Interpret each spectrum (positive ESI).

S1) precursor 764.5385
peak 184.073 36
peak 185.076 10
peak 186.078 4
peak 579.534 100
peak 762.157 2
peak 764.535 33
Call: Fragments are those of a phosphatidylserine. Mass fits PS 34:0, C40H78NO10P, as [M+H]+. Eluted at 458 s.
Peak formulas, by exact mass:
764.535 C40H79NO10P+ (precursor)
579.534 C37H71O4+ loss of C3H8NO6P

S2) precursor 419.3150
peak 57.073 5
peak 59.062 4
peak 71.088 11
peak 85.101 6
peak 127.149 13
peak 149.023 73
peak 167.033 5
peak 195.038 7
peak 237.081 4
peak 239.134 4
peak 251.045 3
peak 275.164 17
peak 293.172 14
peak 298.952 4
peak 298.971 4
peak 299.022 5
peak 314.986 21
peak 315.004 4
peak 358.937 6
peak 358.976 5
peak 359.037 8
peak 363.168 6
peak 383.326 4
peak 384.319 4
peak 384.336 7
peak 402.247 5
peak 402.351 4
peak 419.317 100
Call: Ion formula C26H43O4+; adduct and structure open. Likely class: Benzene and substituted derivatives. Eluted at 466 s.
Peak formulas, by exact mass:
419.317 C26H43O4+ (precursor)
293.172 C17H25O4+ loss of C9H18
275.164 C17H23O3+ loss of C9H20O
167.033 C8H7O4+
149.023 C8H5O3+
85.101 C6H13+
Possible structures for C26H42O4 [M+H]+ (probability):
bis(4,5-dimethylheptyl) benzene-1,2-dicarboxylate, CCC(C)C(C)CCCOC(=O)c1ccccc1C(=O)OCCCC(C)C(C)CC: 5%
Diisononyl phthalate, CC(C)CCCCCCOC(=O)c1ccccc1C(=O)OCCCCCCC(C)C: 5%
CCCC(C)(C)CCCOC(=O)c1ccccc1C(=O)OCCCC(C)CC(C)C: 4%
other: 86%

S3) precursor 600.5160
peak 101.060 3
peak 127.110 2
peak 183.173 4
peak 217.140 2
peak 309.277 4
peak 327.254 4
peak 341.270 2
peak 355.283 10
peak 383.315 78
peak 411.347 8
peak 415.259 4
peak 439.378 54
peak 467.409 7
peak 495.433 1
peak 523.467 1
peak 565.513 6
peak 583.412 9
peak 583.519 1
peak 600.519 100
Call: Lipid: TG 32:0 (C35H66O6, [M+NH4]+). Eluted at 470 s.
Peak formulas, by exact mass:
600.519 C35H70NO6+ (precursor)
467.409 C29H55O4+ loss of C6H15NO2
439.378 C27H51O4+ loss of C8H19NO2
411.347 C25H47O4+ loss of C10H23NO2
383.315 C23H43O4+
355.283 C21H39O4+
309.277 C20H37O2+
183.173 C12H23O+

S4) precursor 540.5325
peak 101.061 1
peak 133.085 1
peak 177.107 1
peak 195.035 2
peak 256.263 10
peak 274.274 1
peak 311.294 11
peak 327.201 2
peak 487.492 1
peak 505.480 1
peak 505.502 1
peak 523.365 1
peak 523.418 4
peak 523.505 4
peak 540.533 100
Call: Tentative composition C34H70NO3+. Eluted at 493 s.
Peak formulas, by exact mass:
540.533 C34H70NO3+ (precursor)
523.505 C34H67O3+ loss of NH3
311.294 C20H39O2+
274.274 C16H36NO2+
256.263 C16H34NO+
101.061 C5H9O2+

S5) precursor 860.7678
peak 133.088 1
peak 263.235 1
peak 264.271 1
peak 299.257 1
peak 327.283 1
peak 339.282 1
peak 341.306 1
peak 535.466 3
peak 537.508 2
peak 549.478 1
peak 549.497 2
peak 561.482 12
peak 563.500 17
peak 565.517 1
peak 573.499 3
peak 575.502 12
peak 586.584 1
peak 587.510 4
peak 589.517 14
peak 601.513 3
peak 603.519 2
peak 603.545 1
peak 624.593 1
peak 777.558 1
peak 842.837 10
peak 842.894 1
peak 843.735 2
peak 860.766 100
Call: Ion formula C54H102NO6+; adduct and structure open. Eluted at 628 s.
Peak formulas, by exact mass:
860.766 C54H102NO6+ (precursor)
843.735 C54H99O6+ loss of NH3
624.593 C39H78NO4+
601.513 C39H69O4+
589.517 C38H69O4+
575.502 C37H67O4+
565.517 C36H69O4+
563.500 C36H67O4+
561.482 C36H65O4+
341.306 C21H41O3+
299.257 C18H35O3+

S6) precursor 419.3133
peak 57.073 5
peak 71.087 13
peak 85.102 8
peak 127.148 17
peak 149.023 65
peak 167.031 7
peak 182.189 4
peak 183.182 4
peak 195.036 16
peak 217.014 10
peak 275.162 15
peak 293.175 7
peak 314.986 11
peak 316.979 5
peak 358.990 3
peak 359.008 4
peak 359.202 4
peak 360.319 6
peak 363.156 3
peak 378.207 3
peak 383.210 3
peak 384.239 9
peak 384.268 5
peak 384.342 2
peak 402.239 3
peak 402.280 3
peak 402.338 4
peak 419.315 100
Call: C26H43O4+; most likely C26H42O4 as [M+H]+. No structure assigned. Eluted at 675 s.
Peak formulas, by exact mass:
419.315 C26H43O4+ (precursor)
293.175 C17H25O4+ loss of C9H18
275.162 C17H23O3+ loss of C9H20O
149.023 C8H5O3+
127.148 C9H19+
85.102 C6H13+
Possible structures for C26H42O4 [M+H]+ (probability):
Diisononyl phthalate, CC(C)CCCCCCOC(=O)c1ccccc1C(=O)OCCCCCCC(C)C: 11%
Bis(3,5,5-trimethylhexyl) phthalate, CC(CCOC(=O)c1ccccc1C(=O)OCCC(C)CC(C)(C)C)CC(C)(C)C: 6%
bis(4,5-dimethylheptyl) benzene-1,2-dicarboxylate, CCC(C)C(C)CCCOC(=O)c1ccccc1C(=O)OCCCC(C)C(C)CC: 6%
bis(4,6-dimethylheptyl) benzene-1,2-dicarboxylate, CC(C)CC(C)CCCOC(=O)c1ccccc1C(=O)OCCCC(C)CC(C)C: 5%
bis(4,5,5-trimethylhexyl) benzene-1,2-dicarboxylate, CC(CCCOC(=O)c1ccccc1C(=O)OCCCC(C)C(C)(C)C)C(C)(C)C: 5%
other: 67%

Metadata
Species: Homo sapiens
Study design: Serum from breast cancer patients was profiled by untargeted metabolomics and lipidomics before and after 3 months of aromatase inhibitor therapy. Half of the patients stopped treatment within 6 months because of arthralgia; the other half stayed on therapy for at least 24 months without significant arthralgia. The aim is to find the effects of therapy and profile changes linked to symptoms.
This injection: material: lipid standards; method: positive mode; run type: standard
Project: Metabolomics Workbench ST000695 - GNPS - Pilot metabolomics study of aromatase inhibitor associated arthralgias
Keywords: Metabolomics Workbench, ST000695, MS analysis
